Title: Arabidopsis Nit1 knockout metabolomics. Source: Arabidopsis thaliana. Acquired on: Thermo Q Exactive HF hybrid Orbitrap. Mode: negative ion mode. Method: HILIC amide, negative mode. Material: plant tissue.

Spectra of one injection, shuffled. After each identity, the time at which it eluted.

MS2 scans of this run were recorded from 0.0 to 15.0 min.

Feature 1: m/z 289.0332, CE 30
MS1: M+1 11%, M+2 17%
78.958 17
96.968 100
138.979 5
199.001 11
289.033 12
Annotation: Likely formula C7H15O10P ([M-H]-, ion C7H14O10P-). Class: Organooxygen compounds. Estimated probability 0.98. It comes off at 9.6 min.
Annotated peaks: 78.958 = O3P-; 96.968 = H2O4P-; 138.979 = C2H4O5P-; 199.001 = C4H8O7P- (C3H6O3 lost); 289.033 = C7H14O10P- (precursor)
Ranked candidates for C7H15O10P [M-H]-: O=CC(O)C(O)C(O)C(O)C(O)COP(=O)(O)O, p=11%; O=P(O)(O)OCC1OC(O)(CO)C(O)C(O)C1O, p=6%; other, p=83%

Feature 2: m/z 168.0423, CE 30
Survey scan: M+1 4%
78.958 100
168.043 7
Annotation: Likely formula C4H12NO4P ([M-H]-, ion C4H11NO4P-). Class: Organic phosphoric acids and derivatives. Estimated probability 0.99. It comes off at 9.4 min.
Annotated peaks: 78.958 = O3P- (C4H11NO lost); 168.043 = C4H11NO4P- (precursor)
Ranked candidates for C4H12NO4P [M-H]-: Demanyl phosphate, CN(C)CCOP(=O)(O)O, p=41%; (2-amino-2-methylpropyl) dihydrogen phosphate, CC(C)(N)COP(=O)(O)O, p=6%; other, p=53%

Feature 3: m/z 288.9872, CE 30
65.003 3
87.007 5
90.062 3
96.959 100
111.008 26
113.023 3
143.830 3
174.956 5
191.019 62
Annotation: The ion is C6H9O11S-. Estimated probability 0.98. It comes off at 10.0 min.
Annotated peaks: 87.007 = C3H3O3-; 96.959 = HO4S-; 111.008 = C5H3O3-

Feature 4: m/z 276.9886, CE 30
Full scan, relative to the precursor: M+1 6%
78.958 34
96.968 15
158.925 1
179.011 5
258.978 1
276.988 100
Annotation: [M-H]- of 3-Methyl-1,2,3,4-tetrahydroxybutane-1,3-cyclic bisphosphate (C5H12O9P2); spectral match. CC1(CO)OP(=O)(O)OP(=O)(O)OCC1O. Compound class: Organic oxygen compounds / Organic oxoanionic compounds. It comes off at 9.3 min.
Annotated peaks: 78.958 = O3P- metaphosphate; 96.968 = H2O4P- dihydrogen phosphate; 179.011 = C5H8O5P- (H3PO4 lost); 276.988 = C5H11O9P2- (precursor)

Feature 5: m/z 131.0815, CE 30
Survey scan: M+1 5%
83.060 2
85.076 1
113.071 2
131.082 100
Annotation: The ion is C5H11N2O2-. Class: Carboxylic acids and derivatives. Estimated probability 1.00. It comes off at 9.4 min.
Annotated peaks: 83.060 = C4H7N2- (CH4O2 lost); 85.076 = C4H9N2- (CH2O2 lost); 113.071 = C5H9N2O- (H2O lost); 131.082 = C5H11N2O2- (precursor)

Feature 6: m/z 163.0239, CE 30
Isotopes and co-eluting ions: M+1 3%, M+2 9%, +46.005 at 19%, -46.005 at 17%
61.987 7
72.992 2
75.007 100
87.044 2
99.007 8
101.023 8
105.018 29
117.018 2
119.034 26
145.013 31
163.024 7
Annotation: Formula only (level 4): ion C5H7O6-; adduct uncertain. It comes off at 9.0 min.
Annotated peaks: 75.007 = C2H3O3- (C3H4O3 lost); 99.007 = C4H3O3- (CH2O2 + H2O lost); 101.023 = C4H5O3- (CH2O3 lost); 105.018 = C3H5O4- (C2H2O2 lost); 119.034 = C4H7O4- (CO2 lost); 145.013 = C5H5O5- (H2O lost); 163.024 = C5H7O6- (precursor)

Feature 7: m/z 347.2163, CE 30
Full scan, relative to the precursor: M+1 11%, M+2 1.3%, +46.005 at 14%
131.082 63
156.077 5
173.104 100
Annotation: The ion is C12H27N8O4-. Class: Carboxylic acids and derivatives. Estimated probability 1.00. It comes off at 9.4 min.
Annotated peaks: 131.082 = C5H11N2O2-; 156.077 = C6H10N3O2-; 173.104 = C6H13N4O2-

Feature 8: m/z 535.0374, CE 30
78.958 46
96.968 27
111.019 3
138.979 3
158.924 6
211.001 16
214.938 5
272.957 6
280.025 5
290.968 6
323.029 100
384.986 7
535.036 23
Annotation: [M-H]- of UDP-xylose (C14H22N2O16P2); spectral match. O=c1ccn(C2OC(COP(=O)(O)OP(=O)(O)OC3OCC(O)C(O)C3O)C(O)C2O)c(=O)[nH]1 A positional isomer or stereoisomer could give the same spectrum. Compound class: Nucleosides, nucleotides, and analogues / Pyrimidine nucleotides. It comes off at 9.9 min.
Annotated peaks: 78.958 = O3P-; 96.968 = H2O4P-; 111.019 = C4H3N2O2-; 138.979 = C2H4O5P-; 323.029 = C7H17O10P2-; 535.036 = C14H21N2O16P2- (precursor)

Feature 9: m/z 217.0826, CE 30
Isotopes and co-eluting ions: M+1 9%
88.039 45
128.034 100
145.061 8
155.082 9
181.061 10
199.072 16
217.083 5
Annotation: The ion is C8H13N2O5-. Class: Carboxylic acids and derivatives. Estimated probability 1.00. It comes off at 8.9 min.
Annotated peaks: 88.039 = C3H6NO2-; 128.034 = C5H6NO3- (C3H7NO2 lost); 145.061 = C5H9N2O3- (C3H4O2 lost); 155.082 = C7H11N2O2- (CH2O3 lost); 181.061 = C8H9N2O3- (2 H2O lost); 199.072 = C8H11N2O4- (H2O lost); 217.083 = C8H13N2O5- (precursor)

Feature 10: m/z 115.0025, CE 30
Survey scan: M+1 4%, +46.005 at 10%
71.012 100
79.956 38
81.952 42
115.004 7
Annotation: The ion is C4H3O4-. Estimated probability 0.91. It comes off at 9.7 min.
Annotated peaks: 71.012 = C3H3O2- (CO2 lost); 115.004 = C4H3O4- (precursor)

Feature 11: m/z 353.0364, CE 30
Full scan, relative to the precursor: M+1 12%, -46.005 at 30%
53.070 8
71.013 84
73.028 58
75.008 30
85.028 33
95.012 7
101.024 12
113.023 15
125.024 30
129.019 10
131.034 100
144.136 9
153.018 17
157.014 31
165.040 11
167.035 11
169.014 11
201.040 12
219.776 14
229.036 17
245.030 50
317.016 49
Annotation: The ion is C11H13O13-. Estimated probability 0.91. It comes off at 9.0 min.
Annotated peaks: 71.013 = C3H3O2-; 73.028 = C3H5O2-; 75.008 = C2H3O3-; 85.028 = C4H5O2-; 95.012 = C5H3O2-; 101.024 = C4H5O3-; 113.023 = C5H5O3-; 125.024 = C6H5O3-; 129.019 = C5H5O4-; 131.034 = C5H7O4-; 153.018 = C7H5O4-; 157.014 = C6H5O5-; 165.040 = C5H9O6-; 201.040 = C8H9O6-

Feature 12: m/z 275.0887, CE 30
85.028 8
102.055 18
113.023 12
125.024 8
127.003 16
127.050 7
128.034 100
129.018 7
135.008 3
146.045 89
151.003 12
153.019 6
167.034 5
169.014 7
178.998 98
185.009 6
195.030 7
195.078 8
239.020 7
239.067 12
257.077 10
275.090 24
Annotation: The ion is C10H15N2O7-. Class: Carboxylic acids and derivatives. Estimated probability 1.00. It comes off at 9.3 min.
Annotated peaks: 85.028 = C4H5O2-; 102.055 = C4H8NO2-; 113.023 = C5H5O3-; 125.024 = C6H5O3-; 127.003 = C5H3O4-; 127.050 = C5H7N2O2-; 128.034 = C5H6NO3-; 129.018 = C5H5O4-; 146.045 = C5H8NO4-; 153.019 = C7H5O4-; 167.034 = C8H7O4-; 169.014 = C7H5O5-; 257.077 = C10H13N2O6- (H2O lost)

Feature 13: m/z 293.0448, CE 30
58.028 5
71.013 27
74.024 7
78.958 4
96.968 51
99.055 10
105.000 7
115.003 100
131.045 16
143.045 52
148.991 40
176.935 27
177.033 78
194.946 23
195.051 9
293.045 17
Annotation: Likely formula C9H14N2O7S ([M-H]-, ion C9H13N2O7S-). Class: Carboxylic acids and derivatives. Estimated probability 0.99. It comes off at 9.3 min.
Annotated peaks: 58.028 = C2H4NO-; 71.013 = C3H3O2-; 74.024 = C2H4NO2-; 99.055 = C4H7N2O-; 105.000 = C3H5O2S-; 115.003 = C4H3O4-; 131.045 = C4H7N2O3-; 143.045 = C5H7N2O3-; 148.991 = C4H5O4S-; 177.033 = C5H9N2O3S-; 194.946 = C3HNO7S-•; 293.045 = C9H13N2O7S- (precursor)
Ranked candidates for C9H14N2O7S [M-H]-: NC(CSC(CC(=O)O)C(=O)O)C(=O)NCC(=O)O (in silico), p=22%; other, p=78%

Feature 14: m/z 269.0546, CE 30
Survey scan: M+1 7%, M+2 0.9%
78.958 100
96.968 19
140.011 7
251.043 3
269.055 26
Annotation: Likely formula C7H15N2O7P ([M-H]-, ion C7H14N2O7P-). Class: Carboxylic acids and derivatives. Estimated probability 0.99. It comes off at 9.8 min.
Annotated peaks: 78.958 = O3P-; 96.968 = H2O4P-; 140.011 = C2H7NO4P-; 269.055 = C7H14N2O7P- (precursor)
Ranked candidates for C7H15N2O7P [M-H]-: NC(CCC(=O)NCCOP(=O)(O)O)C(=O)O (in silico), p=18%; other, p=82%

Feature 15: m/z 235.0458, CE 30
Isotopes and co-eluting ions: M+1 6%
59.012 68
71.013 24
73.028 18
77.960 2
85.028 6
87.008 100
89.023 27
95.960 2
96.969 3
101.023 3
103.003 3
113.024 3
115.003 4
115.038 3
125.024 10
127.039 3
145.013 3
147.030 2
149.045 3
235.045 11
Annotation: Likely formula C8H12O8 ([M-H]-, ion C8H11O8-). Estimated probability 0.83. It comes off at 9.3 min.
Annotated peaks: 59.012 = C2H3O2-; 71.013 = C3H3O2-; 73.028 = C3H5O2-; 85.028 = C4H5O2-; 87.008 = C3H3O3-; 89.023 = C3H5O3-; 115.003 = C4H3O4-; 125.024 = C6H5O3-; 235.045 = C8H11O8- (precursor)
Ranked candidates for C8H12O8 [M-H]-: 6-acetyloxy-glucuronic acid, CC(=O)OC1OC(C(=O)O)C(O)C(O)C1O, p=6%; 6-deoxy-manno-oct-7-ulosuronic acid, O=CC(O)C1OC(O)(C(=O)O)CC(O)C1O, p=5%; other, p=89%
